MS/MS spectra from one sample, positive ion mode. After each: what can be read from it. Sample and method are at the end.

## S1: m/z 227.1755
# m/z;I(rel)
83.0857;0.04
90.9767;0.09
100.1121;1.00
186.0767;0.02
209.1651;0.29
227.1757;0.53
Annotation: The ion is C12H23N2O2+. (p = 1.00). Elutes at 12.9 min.
Fragment ions: 227.1757 = C12H23N2O2+ precursor | 209.1651 = C12H21N2O+ (H2O lost) | 100.1121 = C6H14N+ (C6H9NO2 lost) | 83.0857 = C6H11+ (C6H12N2O2 lost)

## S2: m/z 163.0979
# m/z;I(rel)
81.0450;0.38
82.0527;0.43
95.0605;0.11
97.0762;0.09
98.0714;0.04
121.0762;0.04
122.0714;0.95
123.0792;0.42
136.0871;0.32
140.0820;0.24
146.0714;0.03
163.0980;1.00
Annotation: The ion is C8H11N4+. (p = 1.00). Elutes at 12.9 min.
Fragment ions: 163.0980 = C8H11N4+ precursor | 136.0871 = C7H10N3+ (HCN lost) | 123.0792 = C6H9N3+• | 122.0714 = C6H8N3+ (C2H3N lost) | 97.0762 = C5H9N2+ (C3H2N2 lost) | 95.0605 = C5H7N2+ (C3H4N2 lost) | 81.0450 = C4H5N2+ (C4H6N2 lost)

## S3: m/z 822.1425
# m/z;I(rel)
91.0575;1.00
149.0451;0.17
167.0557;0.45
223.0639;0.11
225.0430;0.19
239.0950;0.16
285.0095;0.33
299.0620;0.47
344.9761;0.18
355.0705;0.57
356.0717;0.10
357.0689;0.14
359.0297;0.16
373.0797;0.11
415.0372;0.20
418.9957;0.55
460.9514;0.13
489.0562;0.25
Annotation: No confident match or formula. Elutes at 12.9 min.

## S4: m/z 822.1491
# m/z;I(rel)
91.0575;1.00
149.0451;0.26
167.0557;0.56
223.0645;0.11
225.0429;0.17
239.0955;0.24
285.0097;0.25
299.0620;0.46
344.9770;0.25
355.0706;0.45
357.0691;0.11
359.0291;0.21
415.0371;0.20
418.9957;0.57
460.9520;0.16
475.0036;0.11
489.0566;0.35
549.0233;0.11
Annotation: Unknown. Elutes at 12.9 min.

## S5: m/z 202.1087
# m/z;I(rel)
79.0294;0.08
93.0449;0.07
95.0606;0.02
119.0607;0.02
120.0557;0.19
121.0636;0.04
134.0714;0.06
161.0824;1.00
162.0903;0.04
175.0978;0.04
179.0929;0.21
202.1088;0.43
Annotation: The ion is C10H12N5+. (p = 0.99). Elutes at 12.9 min.
Fragment ions: 202.1088 = C10H12N5+ precursor | 175.0978 = C9H11N4+ (HCN lost) | 161.0824 = C8H9N4+ (C2H3N lost) | 134.0714 = C7H8N3+ (C3H4N2 lost) | 120.0557 = C6H6N3+ (C4H6N2 lost) | 93.0449 = C5H5N2+ (C5H7N3 lost) | 79.0294 = C4H3N2+ (C6H9N3 lost)

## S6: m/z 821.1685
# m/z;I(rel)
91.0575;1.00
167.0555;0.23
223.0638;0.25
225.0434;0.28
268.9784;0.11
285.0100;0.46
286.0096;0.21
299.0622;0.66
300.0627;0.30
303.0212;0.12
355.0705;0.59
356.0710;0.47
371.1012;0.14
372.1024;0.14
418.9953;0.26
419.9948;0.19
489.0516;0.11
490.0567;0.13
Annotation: Not annotated. Elutes at 12.8 min.

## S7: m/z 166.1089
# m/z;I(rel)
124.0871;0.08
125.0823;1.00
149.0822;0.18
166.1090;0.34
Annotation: The ion is C7H12N5+. (p = 1.00). Elutes at 12.9 min.
Fragment ions: 166.1090 = C7H12N5+ precursor | 149.0822 = C7H9N4+ (NH3 lost) | 125.0823 = C5H9N4+ (C2H3N lost) | 124.0871 = C6H10N3+ (CH2N2 lost)

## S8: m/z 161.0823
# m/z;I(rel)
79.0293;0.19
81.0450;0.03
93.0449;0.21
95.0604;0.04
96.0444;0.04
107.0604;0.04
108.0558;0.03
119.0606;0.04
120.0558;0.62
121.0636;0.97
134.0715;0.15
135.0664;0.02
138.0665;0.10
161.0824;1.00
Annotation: The ion is C8H9N4+. (p = 1.00). Elutes at 12.9 min.
Fragment ions: 161.0824 = C8H9N4+ precursor | 134.0715 = C7H8N3+ (HCN lost) | 121.0636 = C6H7N3+• | 120.0558 = C6H6N3+ (C2H3N lost) | 119.0606 = C7H7N2+ (CH2N2 lost) | 93.0449 = C5H5N2+ (C3H4N2 lost) | 79.0293 = C4H3N2+ (C4H6N2 lost)

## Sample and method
Source given for the study: environmental samples
Mass spectrometer: Q Exactive
Study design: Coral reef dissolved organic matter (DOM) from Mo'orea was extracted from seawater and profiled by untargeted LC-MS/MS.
Method: Q Exactive LC-MS/MS, PPL extract
Setting: coral reef, Mo'orea
Material: seawater DOM (PPL extract)
Project: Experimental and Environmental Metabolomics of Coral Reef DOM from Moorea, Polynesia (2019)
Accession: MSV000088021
